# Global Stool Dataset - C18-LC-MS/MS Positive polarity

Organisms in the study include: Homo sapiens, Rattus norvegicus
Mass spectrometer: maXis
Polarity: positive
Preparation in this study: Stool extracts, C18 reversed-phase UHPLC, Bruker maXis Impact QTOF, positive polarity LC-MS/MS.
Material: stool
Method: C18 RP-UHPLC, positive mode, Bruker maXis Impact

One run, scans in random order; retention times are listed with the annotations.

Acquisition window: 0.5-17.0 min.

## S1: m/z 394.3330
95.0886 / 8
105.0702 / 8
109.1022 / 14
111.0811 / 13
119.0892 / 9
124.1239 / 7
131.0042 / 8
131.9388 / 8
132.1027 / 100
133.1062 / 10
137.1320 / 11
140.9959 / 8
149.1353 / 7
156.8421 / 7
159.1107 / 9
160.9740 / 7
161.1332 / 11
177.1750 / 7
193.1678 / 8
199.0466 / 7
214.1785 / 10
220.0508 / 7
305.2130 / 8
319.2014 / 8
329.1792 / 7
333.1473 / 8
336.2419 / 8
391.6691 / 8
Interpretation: Ion formula C24H44NO3+; adduct and structure open. Confidence 0.94. Observed at 709 s.
Annotated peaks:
- 105.0702 C8H9+
- 109.1022 C8H13+
- 111.0811 C7H11O+
- 132.1027 C6H14NO2+
- 137.1320 C10H17+
- 161.1332 C12H17+
- 214.1785 C12H24NO2+ (C12H20O lost)

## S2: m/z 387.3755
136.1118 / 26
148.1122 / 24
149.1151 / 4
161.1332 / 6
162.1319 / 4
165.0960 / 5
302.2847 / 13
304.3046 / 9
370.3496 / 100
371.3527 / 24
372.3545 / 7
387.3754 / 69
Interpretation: Ion formula C26H47N2+; adduct and structure open. Confidence 0.92. Observed at 639 s.
Annotated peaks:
- 136.1118 C9H14N+
- 148.1122 C10H14N+
- 161.1332 C12H17+
- 302.2847 C21H36N+ (C5H11N lost)
- 370.3496 C26H44N+ (NH3 lost)
- 387.3754 C26H47N2+ (precursor)

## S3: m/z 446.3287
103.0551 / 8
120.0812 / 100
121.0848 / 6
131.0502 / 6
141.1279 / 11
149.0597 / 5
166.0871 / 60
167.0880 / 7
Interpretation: Ion formula C27H44NO4+; adduct and structure open. Class: Carboxylic acids and derivatives. Confidence 0.98. Observed at 647 s.
Annotated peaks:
- 103.0551 C8H7+
- 120.0812 C8H10N+
- 131.0502 C9H7O+
- 141.1279 C9H17O+
- 149.0597 C9H9O2+
- 166.0871 C9H12NO2+

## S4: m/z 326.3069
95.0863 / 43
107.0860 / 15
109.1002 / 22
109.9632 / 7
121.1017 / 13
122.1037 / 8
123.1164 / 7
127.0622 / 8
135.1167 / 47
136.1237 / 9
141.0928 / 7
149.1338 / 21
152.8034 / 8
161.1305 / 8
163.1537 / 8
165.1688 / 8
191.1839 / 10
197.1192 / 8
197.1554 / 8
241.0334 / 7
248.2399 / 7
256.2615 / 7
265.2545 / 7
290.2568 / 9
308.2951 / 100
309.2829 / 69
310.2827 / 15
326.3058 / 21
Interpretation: Ion formula C20H40NO2+; adduct and structure open. Confidence 1.00. Observed at 659 s.
Annotated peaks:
- 95.0863 C7H11+
- 107.0860 C8H11+
- 109.1002 C8H13+
- 121.1017 C9H13+
- 123.1164 C9H15+
- 135.1167 C10H15+ (C10H25NO2 lost)
- 141.0928 C8H13O2+ (C12H27N lost)
- 149.1338 C11H17+ (C9H23NO2 lost)
- 197.1554 C12H21O2+ (C8H19N lost)
- 248.2399 C17H30N+ (C3H10O2 lost)
- 256.2615 C16H34NO+ (C4H6O lost)
- 265.2545 C18H33O+ (C2H7NO lost)
- 308.2951 C20H38NO+ (H2O lost)
- 326.3058 C20H40NO2+ (precursor)

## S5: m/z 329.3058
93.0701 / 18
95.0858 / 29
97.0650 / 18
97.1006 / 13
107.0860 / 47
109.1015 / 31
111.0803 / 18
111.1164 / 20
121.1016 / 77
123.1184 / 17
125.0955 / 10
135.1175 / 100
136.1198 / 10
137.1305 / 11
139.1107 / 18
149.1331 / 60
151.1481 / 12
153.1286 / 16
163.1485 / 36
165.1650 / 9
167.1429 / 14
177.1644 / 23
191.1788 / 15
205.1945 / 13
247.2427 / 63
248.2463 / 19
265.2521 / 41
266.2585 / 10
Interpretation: C20H41O3+; most likely C20H40O3 as [M+H]+. No structure assigned. Confidence 0.97. Observed at 741 s.
Candidates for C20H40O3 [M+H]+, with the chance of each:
- ethyl 18-hydroxyoctadecanoate, CCOC(=O)CCCCCCCCCCCCCCCCCO, p=8%
- ethyl 12-hydroxyoctadecanoate, CCCCCCC(O)CCCCCCCCCCC(=O)OCC, p=6%
- ethyl 10-hydroxyoctadecanoate, CCCCCCCCC(O)CCCCCCCCC(=O)OCC, p=4%
- not listed, p=82%
Annotated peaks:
- 93.0701 C7H9+
- 95.0858 C7H11+
- 97.0650 C6H9O+
- 97.1006 C7H13+
- 107.0860 C8H11+
- 109.1015 C8H13+
- 111.0803 C7H11O+
- 111.1164 C8H15+
- 121.1016 C9H13+
- 123.1184 C9H15+
- 125.0955 C8H13O+
- 135.1175 C10H15+ (C10H26O3 lost)
- 139.1107 C9H15O+ (C11H26O2 lost)
- 149.1331 C11H17+ (C9H24O3 lost)
- 151.1481 C11H19+ (C9H22O3 lost)
- 153.1286 C10H17O+ (C10H24O2 lost)
- 163.1485 C12H19+ (C8H22O3 lost)
- 165.1650 C12H21+ (C8H20O3 lost)
- 167.1429 C11H19O+ (C9H22O2 lost)
- 177.1644 C13H21+ (C7H20O3 lost)
- 247.2427 C18H31+ (C2H10O3 lost)
- 265.2521 C18H33O+ (C2H8O2 lost)

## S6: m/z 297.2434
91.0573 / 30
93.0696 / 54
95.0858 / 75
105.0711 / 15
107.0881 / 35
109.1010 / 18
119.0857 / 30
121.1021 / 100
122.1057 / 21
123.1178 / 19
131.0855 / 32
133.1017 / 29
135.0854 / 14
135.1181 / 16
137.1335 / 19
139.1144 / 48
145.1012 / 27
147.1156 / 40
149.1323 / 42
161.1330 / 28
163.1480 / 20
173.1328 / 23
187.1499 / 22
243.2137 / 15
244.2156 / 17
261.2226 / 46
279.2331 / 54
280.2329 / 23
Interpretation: Ion formula C18H33O3+; adduct and structure open. Confidence 0.98. Observed at 592 s.
Annotated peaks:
- 93.0696 C7H9+
- 95.0858 C7H11+
- 105.0711 C8H9+ (C10H24O3 lost)
- 109.1010 C8H13+ (C10H20O3 lost)
- 119.0857 C9H11+ (C9H22O3 lost)
- 121.1021 C9H13+ (C9H20O3 lost)
- 123.1178 C9H15+ (C9H18O3 lost)
- 131.0855 C10H11+ (C8H22O3 lost)
- 133.1017 C10H13+ (C8H20O3 lost)
- 135.1181 C10H15+ (C8H18O3 lost)
- 137.1335 C10H17+ (C8H16O3 lost)
- 145.1012 C11H13+ (C7H20O3 lost)
- 147.1156 C11H15+ (C7H18O3 lost)
- 149.1323 C11H17+ (C7H16O3 lost)
- 161.1330 C12H17+ (C6H16O3 lost)
- 163.1480 C12H19+ (C6H14O3 lost)
- 261.2226 C18H29O+ (2 H2O lost)
- 279.2331 C18H31O2+ (H2O lost)

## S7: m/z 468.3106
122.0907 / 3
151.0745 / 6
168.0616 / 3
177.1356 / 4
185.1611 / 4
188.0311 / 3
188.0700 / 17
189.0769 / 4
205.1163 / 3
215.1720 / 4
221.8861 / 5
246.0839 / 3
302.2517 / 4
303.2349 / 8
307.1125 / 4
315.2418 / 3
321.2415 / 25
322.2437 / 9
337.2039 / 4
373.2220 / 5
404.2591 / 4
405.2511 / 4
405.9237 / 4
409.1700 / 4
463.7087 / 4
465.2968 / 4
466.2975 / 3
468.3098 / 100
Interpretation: C27H43NNaO4+; most likely C27H43NO4 as [M+Na]+. No structure assigned. This ion alone may not settle the call. Confidence 0.91. Observed at 646 s.
Annotated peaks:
- 168.0616 C6H11NNaO3+
- 188.0311 C8H7NNaO3+
- 303.2349 C20H31O2+ (C7H12NNaO2 lost)
- 468.3098 C27H43NNaO4+ (precursor)

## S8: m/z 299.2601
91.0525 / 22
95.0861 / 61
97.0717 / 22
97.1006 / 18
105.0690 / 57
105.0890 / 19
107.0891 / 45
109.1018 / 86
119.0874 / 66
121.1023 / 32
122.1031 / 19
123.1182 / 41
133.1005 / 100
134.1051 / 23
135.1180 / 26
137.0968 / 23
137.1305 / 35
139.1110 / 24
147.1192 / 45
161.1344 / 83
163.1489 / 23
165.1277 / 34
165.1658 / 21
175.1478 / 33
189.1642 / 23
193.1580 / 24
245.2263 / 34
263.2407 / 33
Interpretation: Ion formula C18H35O3+; adduct and structure open. Confidence 1.00. Observed at 573 s.
Annotated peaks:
- 91.0525 C7H7+
- 95.0861 C7H11+
- 97.1006 C7H13+
- 105.0690 C8H9+ (C10H26O3 lost)
- 109.1018 C8H13+ (C10H22O3 lost)
- 119.0874 C9H11+ (C9H24O3 lost)
- 121.1023 C9H13+ (C9H22O3 lost)
- 123.1182 C9H15+ (C9H20O3 lost)
- 133.1005 C10H13+ (C8H22O3 lost)
- 135.1180 C10H15+ (C8H20O3 lost)
- 137.0968 C9H13O+ (C9H22O2 lost)
- 139.1110 C9H15O+ (C9H20O2 lost)
- 161.1344 C12H17+ (C6H18O3 lost)
- 163.1489 C12H19+ (C6H16O3 lost)
- 245.2263 C18H29+ (3 H2O lost)

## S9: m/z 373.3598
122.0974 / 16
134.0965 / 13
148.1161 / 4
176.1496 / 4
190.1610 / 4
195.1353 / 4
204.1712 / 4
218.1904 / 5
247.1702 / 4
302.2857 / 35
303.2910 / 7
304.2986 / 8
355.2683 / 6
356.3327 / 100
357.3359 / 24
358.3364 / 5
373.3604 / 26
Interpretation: Ion formula C25H45N2+; adduct and structure open. Confidence 0.99. Observed at 619 s.
Annotated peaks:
- 122.0974 C8H12N+
- 134.0965 C9H12N+
- 190.1610 C13H20N+ (C12H25N lost)
- 218.1904 C15H24N+ (C10H21N lost)
- 302.2857 C21H36N+ (C4H9N lost)
- 304.2986 C21H38N+ (C4H7N lost)
- 356.3327 C25H42N+ (NH3 lost)
- 373.3604 C25H45N2+ (precursor)

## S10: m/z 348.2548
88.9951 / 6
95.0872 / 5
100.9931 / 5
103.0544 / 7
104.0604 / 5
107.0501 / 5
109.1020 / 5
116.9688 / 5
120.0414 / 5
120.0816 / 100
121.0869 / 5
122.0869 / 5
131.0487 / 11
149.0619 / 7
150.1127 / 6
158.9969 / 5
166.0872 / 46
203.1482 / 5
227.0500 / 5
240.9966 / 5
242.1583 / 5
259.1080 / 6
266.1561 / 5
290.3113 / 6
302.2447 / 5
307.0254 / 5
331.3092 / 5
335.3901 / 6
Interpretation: Ion formula C21H34NO3+; adduct and structure open. Confidence 1.00. Observed at 605 s.
Annotated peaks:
- 95.0872 C7H11+
- 103.0544 C8H7+
- 107.0501 C7H7O+
- 109.1020 C8H13+
- 120.0816 C8H10N+
- 131.0487 C9H7O+
- 150.1127 C6H16NO3+ (C15H18 lost)
- 166.0872 C9H12NO2+ (C12H22O lost)
- 302.2447 C20H32NO+ (CH2O2 lost)
